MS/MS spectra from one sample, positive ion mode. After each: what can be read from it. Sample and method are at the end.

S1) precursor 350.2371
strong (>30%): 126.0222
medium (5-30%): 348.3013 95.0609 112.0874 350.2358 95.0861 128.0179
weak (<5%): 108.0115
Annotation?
Ion C17H36NO4S+, likely [M+H]+ of C17H35NO4S; structure open. Likely class: Fatty Acyls. (p = 0.99). Eluted at 543 s.
Structure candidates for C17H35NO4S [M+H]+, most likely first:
  2-(pentadecanoylamino)ethanesulfonic acid, CCCCCCCCCCCCCCC(=O)NCCS(=O)(=O)O (in silico) (0.11)
  other (0.89)
Peak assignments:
  350.2358: C17H36NO4S+ precursor
  128.0179: C5H6NOS+
  126.0222: C2H8NO3S+
  108.0115: C2H6NO2S+
  95.0861: C7H11+

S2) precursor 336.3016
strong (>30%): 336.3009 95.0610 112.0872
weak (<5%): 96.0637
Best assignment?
Ion C20H38N3O+, likely [M+H]+ of C20H37N3O; structure open. Likely class: Fatty Acyls. (p = 1.00). Eluted at 547 s.
Peak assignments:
  336.3009: C20H38N3O+ precursor
  112.0872: C5H10N3+
  95.0610: C5H7N2+

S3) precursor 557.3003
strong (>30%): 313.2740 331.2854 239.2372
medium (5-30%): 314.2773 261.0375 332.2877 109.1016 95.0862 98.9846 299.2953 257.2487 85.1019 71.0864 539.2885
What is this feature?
Ion C25H49O11S+, likely [M+H]+ of C25H48O11S; structure open. Likely class: Glycerolipids. (p = 0.98). Eluted at 561 s.
Peak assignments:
  539.2885: C25H47O10S+ (H2O lost)
  331.2854: C19H39O4+
  313.2740: C19H37O3+
  299.2953: C19H39O2+
  257.2487: C16H33O2+
  239.2372: C16H31O+
  109.1016: C8H13+
  95.0862: C7H11+
  85.1019: C6H13+
  71.0864: C5H11+

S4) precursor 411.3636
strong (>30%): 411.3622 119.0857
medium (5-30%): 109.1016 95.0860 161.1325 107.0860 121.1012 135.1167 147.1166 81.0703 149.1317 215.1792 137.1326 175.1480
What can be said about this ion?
Composition C29H47O+; not identified further. Likely class: Prenol lipids. (p = 1.00). Eluted at 565 s.
Peak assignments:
  411.3622: C29H47O+ precursor
  215.1792: C16H23+
  175.1480: C13H19+
  161.1325: C12H17+
  149.1317: C11H17+
  147.1166: C11H15+
  137.1326: C10H17+
  135.1167: C10H15+
  121.1012: C9H13+
  119.0857: C9H11+
  109.1016: C8H13+
  107.0860: C8H11+
  95.0860: C7H11+
  81.0703: C6H9+

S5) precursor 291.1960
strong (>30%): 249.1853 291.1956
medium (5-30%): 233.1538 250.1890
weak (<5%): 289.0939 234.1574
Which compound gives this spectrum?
Composition C18H27O3+; not identified further. (p = 1.00). Eluted at 569 s.
Structure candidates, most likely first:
  COC(=O)CC(O)c1cc(C(C)(C)C)c(O)c(C(C)(C)C)c1 as [M+H-H2O]+ (0.08)
  1-(3,5-ditert-butyl-4-hydroxyphenyl)butane-1,3-dione, CC(=O)CC(=O)c1cc(C(C)(C)C)c(O)c(C(C)(C)C)c1 as [M+H]+ (0.05)
  other (0.87)
Peak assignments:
  291.1956: C18H27O3+ precursor
  249.1853: C16H25O2+ (C2H2O lost)
  233.1538: C15H21O2+ (C3H6O lost)

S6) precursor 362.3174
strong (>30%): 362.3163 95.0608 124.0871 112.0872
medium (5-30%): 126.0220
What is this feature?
Composition C22H40N3O+; not identified further. (p = 0.91). Eluted at 577 s.
Structure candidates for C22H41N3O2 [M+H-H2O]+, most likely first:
  2-(hexadecylamino)-3-(1H-imidazol-5-yl)propanoic acid, CCCCCCCCCCCCCCCCNC(Cc1cnc[nH]1)C(=O)O (0.23)
  other (0.77)
Peak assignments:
  362.3163: C22H40N3O+ precursor
  124.0871: C6H10N3+
  112.0872: C5H10N3+
  95.0608: C5H7N2+

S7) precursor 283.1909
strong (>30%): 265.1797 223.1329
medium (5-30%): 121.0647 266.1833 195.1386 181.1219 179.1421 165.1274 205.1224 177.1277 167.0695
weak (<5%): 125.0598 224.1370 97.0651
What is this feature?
Ion C16H27O4+, likely [M+H]+ of C16H26O4; structure open. (p = 0.96). Eluted at 582 s.
Peak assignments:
  265.1797: C16H25O3+ (H2O lost)
  223.1329: C13H19O3+ (C3H8O lost)
  205.1224: C13H17O2+ (C3H10O2 lost)
  195.1386: C12H19O2+ (C4H8O2 lost)
  181.1219: C11H17O2+
  179.1421: C12H19O+
  177.1277: C12H17O+
  167.0695: C9H11O3+
  165.1274: C11H17O+
  125.0598: C7H9O2+
  121.0647: C8H9O+
  97.0651: C6H9O+

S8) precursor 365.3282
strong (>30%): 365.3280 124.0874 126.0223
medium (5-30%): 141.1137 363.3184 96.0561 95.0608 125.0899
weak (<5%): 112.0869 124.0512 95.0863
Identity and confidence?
Ion C21H41N4O+, likely [M+H]+ of C21H40N4O; structure open. (p = 0.98). Eluted at 586 s.
Structure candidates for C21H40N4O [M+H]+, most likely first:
  CCCCCCCCCCCCCCC(=O)NCCCc1cnc(N)[nH]1 (in silico) (0.17)
  other (0.83)
Peak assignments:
  365.3280: C21H41N4O+ precursor
  141.1137: C6H13N4+
  124.0874: C6H10N3+
  124.0512: C5H6N3O+
  112.0869: C5H10N3+
  96.0561: C4H6N3+
  95.0863: C7H11+
  95.0608: C5H7N2+

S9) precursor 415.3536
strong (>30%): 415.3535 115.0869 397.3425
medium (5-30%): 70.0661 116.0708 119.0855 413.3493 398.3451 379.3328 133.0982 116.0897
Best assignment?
Ion C23H47N2O4+, likely [M+H]+ of C23H46N2O4; structure open. Likely class: Carboxylic acids and derivatives. (p = 0.98). Eluted at 586 s.
Structure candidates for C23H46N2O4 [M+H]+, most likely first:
  3-hydroxyoctadecanoyl ornithine, CCCCCCCCCCCCCCCC(O)CC(=O)NC(CCCN)C(=O)O (0.19)
  other (0.81)
Peak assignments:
  397.3425: C23H45N2O3+ (H2O lost)
  379.3328: C23H43N2O2+ (2 H2O lost)
  133.0982: C5H13N2O2+
  119.0855: C9H11+
  116.0708: C5H10NO2+
  115.0869: C5H11N2O+
  70.0661: C4H8N+

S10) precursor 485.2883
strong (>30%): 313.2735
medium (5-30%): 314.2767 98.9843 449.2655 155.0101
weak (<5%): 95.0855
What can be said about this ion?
[M+H]+ of LPG 16:0, C22H45O9P. (p = 0.90). Eluted at 597 s.
Peak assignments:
  449.2655: C22H42O7P+ (2 H2O lost)
  313.2735: C19H37O3+
  155.0101: C3H8O5P+
  98.9843: H4O4P+
  95.0855: C7H11+

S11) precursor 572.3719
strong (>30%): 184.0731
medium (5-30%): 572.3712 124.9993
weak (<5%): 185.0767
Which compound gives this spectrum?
Composition C30H55NO7P+; not identified further. Likely class: Glycerophospholipids. (p = 0.99). Eluted at 637 s.
Peak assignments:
  572.3712: C30H55NO7P+ precursor
  184.0731: C5H15NO4P+
  124.9993: C2H6O4P+

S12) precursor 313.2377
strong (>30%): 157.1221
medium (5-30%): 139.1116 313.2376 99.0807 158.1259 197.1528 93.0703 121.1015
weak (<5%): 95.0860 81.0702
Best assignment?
Composition C18H33O4+; not identified further. (p = 1.00). Eluted at 656 s.
Peak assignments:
  313.2376: C18H33O4+ precursor
  197.1528: C12H21O2+
  157.1221: C9H17O2+
  139.1116: C9H15O+
  121.1015: C9H13+
  99.0807: C6H11O+
  95.0860: C7H11+
  93.0703: C7H9+
  81.0702: C6H9+

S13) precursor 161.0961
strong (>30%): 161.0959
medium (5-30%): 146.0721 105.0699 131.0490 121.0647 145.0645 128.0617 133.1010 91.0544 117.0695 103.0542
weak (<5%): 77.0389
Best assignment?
Composition C11H13O+; not identified further. (p = 1.00). Eluted at 658 s.
Peak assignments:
  161.0959: C11H13O+ precursor
  145.0645: C10H9O+ (CH4 lost)
  133.1010: C10H13+ (CO lost)
  131.0490: C9H7O+ (C2H6 lost)
  121.0647: C8H9O+ (C3H4 lost)
  117.0695: C9H9+ (C2H4O lost)
  105.0699: C8H9+ (C3H4O lost)
  103.0542: C8H7+ (C3H6O lost)
  91.0544: C7H7+ (C4H6O lost)
  77.0389: C6H5+ (C5H8O lost)

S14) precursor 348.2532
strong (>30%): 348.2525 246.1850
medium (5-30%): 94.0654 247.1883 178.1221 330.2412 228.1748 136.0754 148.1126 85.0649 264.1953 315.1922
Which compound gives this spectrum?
Composition C21H34NO3+; not identified further. (p = 1.00). Eluted at 690 s.
Peak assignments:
  348.2525: C21H34NO3+ precursor
  330.2412: C21H32NO2+ (H2O lost)
  264.1953: C16H26NO2+ (C5H8O lost)
  246.1850: C16H24NO+
  228.1748: C16H22N+
  178.1221: C11H16NO+
  148.1126: C10H14N+
  136.0754: C8H10NO+
  94.0654: C6H8N+
  85.0649: C5H9O+

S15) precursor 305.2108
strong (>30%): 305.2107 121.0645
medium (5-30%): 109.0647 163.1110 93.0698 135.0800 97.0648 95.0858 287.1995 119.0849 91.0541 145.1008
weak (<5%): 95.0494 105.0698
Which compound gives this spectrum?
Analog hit: 11-Ketotestosterone | CC12CCC(=O)C=C1CCC1C2C(=O)CC2(C)C(O)CCC12 | [M+H]+ | delta +2.0157 | +H2. So [M+H]+ of C19H28O3. The formula is firmer than the structure. Eluted at 731 s.
Peak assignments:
  305.2107: C19H29O3+ precursor
  163.1110: C11H15O+
  145.1008: C11H13+
  135.0800: C9H11O+
  121.0645: C8H9O+
  119.0849: C9H11+
  109.0647: C7H9O+
  105.0698: C8H9+
  97.0648: C6H9O+
  95.0858: C7H11+
  95.0494: C6H7O+
  93.0698: C7H9+
  91.0541: C7H7+

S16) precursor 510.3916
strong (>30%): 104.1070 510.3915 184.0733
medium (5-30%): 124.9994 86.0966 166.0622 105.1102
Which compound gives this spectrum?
Lipid LPC O-18:0 (C26H56NO6P, [M+H]+), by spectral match. Class: ether lysophosphatidylcholine. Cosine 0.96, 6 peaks. Eluted at 738 s.
Peak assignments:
  510.3915: C26H57NO6P+ precursor
  184.0733: C5H15NO4P+
  166.0622: C5H13NO3P+
  124.9994: C2H6O4P+
  104.1070: C5H14NO+
  86.0966: C5H12N+

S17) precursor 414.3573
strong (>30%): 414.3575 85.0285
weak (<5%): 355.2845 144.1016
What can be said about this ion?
Composition C24H48NO4+; not identified further. Likely class: Fatty Acyls. (p = 1.00). Eluted at 745 s.
Peak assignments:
  414.3575: C24H48NO4+ precursor
  355.2845: C21H39O4+ (C3H9N lost)
  144.1016: C7H14NO2+
  85.0285: C4H5O2+

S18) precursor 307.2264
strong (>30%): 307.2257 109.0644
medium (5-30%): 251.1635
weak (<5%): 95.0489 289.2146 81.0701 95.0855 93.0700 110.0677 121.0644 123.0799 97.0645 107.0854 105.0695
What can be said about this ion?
Composition C19H31O3+; not identified further. (p = 1.00). Eluted at 768 s.
Peak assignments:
  307.2257: C19H31O3+ precursor
  289.2146: C19H29O2+ (H2O lost)
  251.1635: C15H23O3+ (C4H8 lost)
  123.0799: C8H11O+
  121.0644: C8H9O+
  109.0644: C7H9O+
  107.0854: C8H11+
  105.0695: C8H9+
  97.0645: C6H9O+
  95.0855: C7H11+
  95.0489: C6H7O+
  93.0700: C7H9+
  81.0701: C6H9+

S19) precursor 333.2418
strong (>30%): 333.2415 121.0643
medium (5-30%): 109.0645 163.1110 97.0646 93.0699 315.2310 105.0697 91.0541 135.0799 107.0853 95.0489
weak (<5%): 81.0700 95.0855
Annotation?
Ion C21H33O3+, likely [M+H]+ of C21H32O3; structure open. (p = 0.73). Eluted at 809 s.
Peak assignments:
  333.2415: C21H33O3+ precursor
  315.2310: C21H31O2+ (H2O lost)
  163.1110: C11H15O+
  135.0799: C9H11O+
  121.0643: C8H9O+
  109.0645: C7H9O+
  107.0853: C8H11+
  105.0697: C8H9+
  97.0646: C6H9O+
  95.0855: C7H11+
  95.0489: C6H7O+
  93.0699: C7H9+
  91.0541: C7H7+
  81.0700: C6H9+

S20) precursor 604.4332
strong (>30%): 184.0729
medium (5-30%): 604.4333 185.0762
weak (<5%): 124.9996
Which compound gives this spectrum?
[M+H]+ of PC O-24:2, C32H62NO7P. (p = 0.95). Eluted at 837 s.
Peak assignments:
  604.4333: C32H63NO7P+ precursor
  184.0729: C5H15NO4P+
  124.9996: C2H6O4P+

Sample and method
Species: Pseudoceratina (sponge)
Extract: dichloromethane-methanol (1:1)
Method: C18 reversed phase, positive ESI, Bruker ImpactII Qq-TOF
Material: frozen sponge tissue
Data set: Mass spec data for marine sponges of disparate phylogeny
Keywords: Marine sponge, Natural products
Repository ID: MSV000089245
